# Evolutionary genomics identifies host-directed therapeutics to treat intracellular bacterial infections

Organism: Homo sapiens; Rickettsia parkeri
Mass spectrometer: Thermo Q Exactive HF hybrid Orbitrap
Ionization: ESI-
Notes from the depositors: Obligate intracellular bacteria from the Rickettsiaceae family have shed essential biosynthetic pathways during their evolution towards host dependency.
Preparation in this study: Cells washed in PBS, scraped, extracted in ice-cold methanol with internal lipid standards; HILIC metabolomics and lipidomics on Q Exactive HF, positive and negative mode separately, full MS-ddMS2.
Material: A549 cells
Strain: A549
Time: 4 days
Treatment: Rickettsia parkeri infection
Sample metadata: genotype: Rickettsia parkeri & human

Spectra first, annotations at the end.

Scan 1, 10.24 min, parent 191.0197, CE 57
57.0344 (56, C3H5O-), 58.9587 (22), 85.0295 (256, C4H5O2-), 87.0087 (409, C3H3O3-), 87.9253 (120), 102.9488 (480), 103.9203 (23), 111.0087 (999, C5H3O3- (CH4O4 lost)), 111.0316 (20), 123.9463 (21), 129.0195 (68, C5H5O4- (CH2O3 lost)), 146.9386 (188), 173.0091 (40, C6H5O6- (H2O lost)), 191.0197 (222, precursor)
Scan 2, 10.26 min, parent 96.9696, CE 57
78.9590 (999, O3P- (H2O lost)), 96.9696 (114, precursor)
Scan 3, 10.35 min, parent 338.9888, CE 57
78.9590 (999, O3P-), 96.9696 (743, H2O4P-), 138.9801 (24), 150.9801 (11), 158.9254 (50), 168.9908 (25), 176.9354 (27), 223.0018 (10), 241.0118 (178, C6H10O8P- (H3PO4 lost)), 338.9885 (279, precursor)
Scan 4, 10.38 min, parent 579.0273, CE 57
61.9007 (21), 78.9590 (999, O3P-), 86.0524 (20), 96.9698 (101, H2O4P-), 111.0199 (107, C4H3N2O2-), 139.0066 (20), 158.9248 (228), 212.1145 (20), 254.9909 (80, C6H8O9P-), 272.9562 (32), 323.0283 (130, C9H12N2O9P-), 402.9946 (269, C9H13N2O12P2-), 579.0275 (264, precursor)
Scan 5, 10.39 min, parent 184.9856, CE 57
78.9591 (999, O3P-), 96.9696 (901, H2O4P- (C3H4O3 lost)), 110.8611 (22), 141.1160 (20), 184.9854 (121, precursor)
Scan 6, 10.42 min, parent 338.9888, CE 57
78.9590 (999, O3P-), 96.9696 (404, H2O4P-), 138.9800 (17, C2H4O5P-), 158.9254 (63), 168.9908 (11, C3H6O6P-), 176.9352 (16), 223.0016 (18), 241.0120 (134, C6H10O8P- (H3PO4 lost)), 259.0207 (12), 320.9771 (25), 338.9885 (280, precursor)
Scan 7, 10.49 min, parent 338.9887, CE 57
78.9590 (999, O3P-), 96.9696 (518, H2O4P-), 138.9804 (15), 158.9254 (69), 217.9136 (31), 241.0121 (115, C6H10O8P- (H3PO4 lost)), 320.9785 (18), 326.3415 (13), 327.9474 (15), 338.9886 (247, precursor)
Scan 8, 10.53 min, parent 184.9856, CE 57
70.9252 (24), 78.9590 (999, O3P-), 81.0533 (31), 96.9696 (755, H2O4P- (C3H4O3 lost)), 184.9855 (81, precursor)
Scan 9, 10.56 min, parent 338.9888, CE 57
78.9590 (999, O3P-), 96.9696 (683, H2O4P-), 102.9490 (25), 138.9806 (35), 150.9806 (34), 158.9253 (30), 176.9365 (34), 217.9092 (38), 217.9314 (52), 241.0114 (142, C6H10O8P- (H3PO4 lost)), 338.9879 (321, precursor)
Scan 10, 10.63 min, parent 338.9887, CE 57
78.9590 (999, O3P-), 96.9696 (682, H2O4P-), 97.0758 (36), 158.9267 (44), 190.8798 (32), 241.0109 (134, C6H10O8P- (H3PO4 lost)), 338.9885 (269, precursor)
Scan 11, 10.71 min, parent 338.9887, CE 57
78.9590 (999, O3P-), 83.9941 (66), 96.9696 (762, H2O4P-), 102.9482 (55), 116.8931 (48), 158.9254 (57), 241.0101 (142), 338.9896 (346, precursor)
Scan 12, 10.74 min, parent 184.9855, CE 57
68.9540 (27), 78.9590 (999, O3P-), 87.0999 (28), 96.9696 (820, H2O4P- (C3H4O3 lost)), 130.9465 (28), 184.9848 (83, precursor)
Scan 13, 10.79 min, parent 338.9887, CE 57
76.9781 (47), 78.9591 (999, O3P-), 96.9696 (609, H2O4P-), 100.9358 (49), 141.9858 (45), 144.8804 (45), 176.9352 (57), 338.9876 (252, precursor)
Scan 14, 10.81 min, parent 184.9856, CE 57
50.9778 (25), 56.9875 (31), 78.9590 (999, O3P-), 96.0748 (27), 96.9697 (677, H2O4P- (C3H4O3 lost)), 184.9858 (101, precursor)
Scan 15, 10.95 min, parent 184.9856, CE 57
63.9302 (33), 78.9590 (999, O3P-), 96.9696 (737, H2O4P- (C3H4O3 lost)), 104.9156 (35), 184.9850 (84, precursor)
Scan 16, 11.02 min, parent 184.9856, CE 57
57.9519 (33), 78.9591 (999, O3P-), 96.9695 (762, H2O4P- (C3H4O3 lost)), 184.9855 (135, precursor)
Scan 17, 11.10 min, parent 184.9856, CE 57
75.0117 (45), 78.9590 (999, O3P-), 96.9696 (660, H2O4P- (C3H4O3 lost)), 184.9858 (94, precursor)
Scan 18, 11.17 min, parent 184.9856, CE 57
69.8845 (40), 78.9591 (999, O3P-), 96.9696 (704, H2O4P- (C3H4O3 lost)), 140.9602 (38), 184.9859 (93, precursor)
Scan 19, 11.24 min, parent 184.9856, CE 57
77.0470 (37), 78.9591 (999, O3P-), 96.9697 (680, H2O4P- (C3H4O3 lost)), 104.9224 (52), 110.0254 (47), 123.0306 (44), 159.0908 (38), 184.9851 (121, precursor)

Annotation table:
1 (191.0197): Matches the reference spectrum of Citric acid. Formula C6H8O7, ion [M-H]-, structure O=C(O)CC(O)(CC(=O)O)C(=O)O.
2 (96.9696): Composition H2O4P-; not identified further. May be an in-source fragment.
3 (338.9888): Ion C6H13O12P2-, likely [M-H]- of C6H14O12P2; structure open. Class: Organooxygen compounds.
Candidates for C6H14O12P2 [M-H]-, with the chance of each: Fosfructose, O=P(O)(O)OCC1OC(O)(COP(=O)(O)O)C(O)C1O (0.30) | 1,6-di-O-phosphono-fructose, O=C(COP(=O)(O)O)C(O)C(O)C(O)COP(=O)(O)O (0.14) | Fructose 2,6-bisphosphate, O=P(O)(O)OCC1OC(CO)(OP(=O)(O)O)C(O)C1O (0.13) | something else (0.43)
4 (579.0273): [M-H]- of Uridine 5'-diphosphoglucuronic acid (C15H22N2O18P2); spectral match. O=C(O)C1OC(OP(=O)(O)OP(=O)(O)OCC2OC(n3ccc(=O)[nH]c3=O)C(O)C2O)C(O)C(O)C1O No standard was run, so an isomer is possible.
5 (184.9856): Ion C3H6O7P-, likely [M-H]- of C3H7O7P; structure open.
Candidates for C3H7O7P [M-H]-, with the chance of each: 3-phosphoglyceric acid, O=C(O)C(O)COP(=O)(O)O (0.21) | 2-phosphoglyceric acid, O=C(O)C(CO)OP(=O)(O)O (0.13) | something else (0.66)
6 (338.9888): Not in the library, but it fragments like Ribulose 1,5-bisphosphate (O=C(C(O)COP(=O)(O)O)C(O)COP(=O)(O)O) offset by +30.0106 = +CH2O. So [M-H]- of C6H14O12P2. Treat the relationship as a lead only.
7 (338.9887): Ion C6H13O12P2-, likely [M-H]- of C6H14O12P2; structure open. Class: Organooxygen compounds.
Candidates for C6H14O12P2 [M-H]-, with the chance of each: Fosfructose, O=P(O)(O)OCC1OC(O)(COP(=O)(O)O)C(O)C1O (0.30) | 1,6-di-O-phosphono-fructose, O=C(COP(=O)(O)O)C(O)C(O)C(O)COP(=O)(O)O (0.14) | Fructose 2,6-bisphosphate, O=P(O)(O)OCC1OC(CO)(OP(=O)(O)O)C(O)C1O (0.13) | something else (0.43)
8 (184.9856): Ion C3H6O7P-, likely [M-H]- of C3H7O7P; structure open.
Candidates for C3H7O7P [M-H]-, with the chance of each: 3-phosphoglyceric acid, O=C(O)C(O)COP(=O)(O)O (0.21) | 2-phosphoglyceric acid, O=C(O)C(CO)OP(=O)(O)O (0.11) | something else (0.68)
9 (338.9888): Ion C6H13O12P2-, likely [M-H]- of C6H14O12P2; structure open. Class: Organooxygen compounds.
Candidates for C6H14O12P2 [M-H]-, with the chance of each: Fosfructose, O=P(O)(O)OCC1OC(O)(COP(=O)(O)O)C(O)C1O (0.30) | 1,6-di-O-phosphono-fructose, O=C(COP(=O)(O)O)C(O)C(O)C(O)COP(=O)(O)O (0.14) | Fructose 2,6-bisphosphate, O=P(O)(O)OCC1OC(CO)(OP(=O)(O)O)C(O)C1O (0.13) | something else (0.43)
10 (338.9887): Ion C6H13O12P2-, likely [M-H]- of C6H14O12P2; structure open. Class: Organooxygen compounds.
Candidates for C6H14O12P2 [M-H]-, with the chance of each: Fosfructose, O=P(O)(O)OCC1OC(O)(COP(=O)(O)O)C(O)C1O (0.30) | 1,6-di-O-phosphono-fructose, O=C(COP(=O)(O)O)C(O)C(O)C(O)COP(=O)(O)O (0.14) | Fructose 2,6-bisphosphate, O=P(O)(O)OCC1OC(CO)(OP(=O)(O)O)C(O)C1O (0.13) | something else (0.43)
11 (338.9887): Ion C6H13O12P2-, likely [M-H]- of C6H14O12P2; structure open. Class: Organooxygen compounds.
Candidates for C6H14O12P2 [M-H]-, with the chance of each: Fosfructose, O=P(O)(O)OCC1OC(O)(COP(=O)(O)O)C(O)C1O (0.30) | 1,6-di-O-phosphono-fructose, O=C(COP(=O)(O)O)C(O)C(O)C(O)COP(=O)(O)O (0.14) | Fructose 2,6-bisphosphate, O=P(O)(O)OCC1OC(CO)(OP(=O)(O)O)C(O)C1O (0.13) | something else (0.43)
12 (184.9855): Ion C3H6O7P-, likely [M-H]- of C3H7O7P; structure open.
Candidates for C3H7O7P [M-H]-, with the chance of each: 3-phosphoglyceric acid, O=C(O)C(O)COP(=O)(O)O (0.18) | 2-phosphoglyceric acid, O=C(O)C(CO)OP(=O)(O)O (0.11) | something else (0.71)
13 (338.9887): Ion C6H13O12P2-, likely [M-H]- of C6H14O12P2; structure open. Class: Organooxygen compounds.
Candidates for C6H14O12P2 [M-H]-, with the chance of each: Fosfructose, O=P(O)(O)OCC1OC(O)(COP(=O)(O)O)C(O)C1O (0.30) | 1,6-di-O-phosphono-fructose, O=C(COP(=O)(O)O)C(O)C(O)C(O)COP(=O)(O)O (0.14) | Fructose 2,6-bisphosphate, O=P(O)(O)OCC1OC(CO)(OP(=O)(O)O)C(O)C1O (0.13) | something else (0.43)
14 (184.9856): Ion C3H6O7P-, likely [M-H]- of C3H7O7P; structure open.
Candidates for C3H7O7P [M-H]-, with the chance of each: 3-phosphoglyceric acid, O=C(O)C(O)COP(=O)(O)O (0.14) | 2-phosphoglyceric acid, O=C(O)C(CO)OP(=O)(O)O (0.07) | something else (0.79)
15 (184.9856): Ion C3H6O7P-, likely [M-H]- of C3H7O7P; structure open.
Candidates for C3H7O7P [M-H]-, with the chance of each: 3-phosphoglyceric acid, O=C(O)C(O)COP(=O)(O)O (0.08) | 2-phosphoglyceric acid, O=C(O)C(CO)OP(=O)(O)O (0.06) | something else (0.86)
16 (184.9856): Ion C3H6O7P-, likely [M-H]- of C3H7O7P; structure open.
Candidates for C3H7O7P [M-H]-, with the chance of each: 3-phosphoglyceric acid, O=C(O)C(O)COP(=O)(O)O (0.21) | 2-phosphoglyceric acid, O=C(O)C(CO)OP(=O)(O)O (0.09) | something else (0.70)
17 (184.9856): Ion C3H6O7P-, likely [M-H]- of C3H7O7P; structure open.
Candidates for C3H7O7P [M-H]-, with the chance of each: 3-phosphoglyceric acid, O=C(O)C(O)COP(=O)(O)O (0.21) | 2-phosphoglyceric acid, O=C(O)C(CO)OP(=O)(O)O (0.13) | something else (0.66)
18 (184.9856): Ion C3H6O7P-, likely [M-H]- of C3H7O7P; structure open.
Candidates for C3H7O7P [M-H]-, with the chance of each: 3-phosphoglyceric acid, O=C(O)C(O)COP(=O)(O)O (0.30) | 2-phosphoglyceric acid, O=C(O)C(CO)OP(=O)(O)O (0.25) | phosphono 2,3-dihydroxypropanoate, O=C(OP(=O)(O)O)C(O)CO (0.07) | something else (0.38)
19 (184.9856): Ion C3H6O7P-, likely [M-H]- of C3H7O7P; structure open.
Candidates for C3H7O7P [M-H]-, with the chance of each: 3-phosphoglyceric acid, O=C(O)C(O)COP(=O)(O)O (0.30) | 2-phosphoglyceric acid, O=C(O)C(CO)OP(=O)(O)O (0.25) | phosphono 2,3-dihydroxypropanoate, O=C(OP(=O)(O)O)C(O)CO (0.07) | something else (0.38)
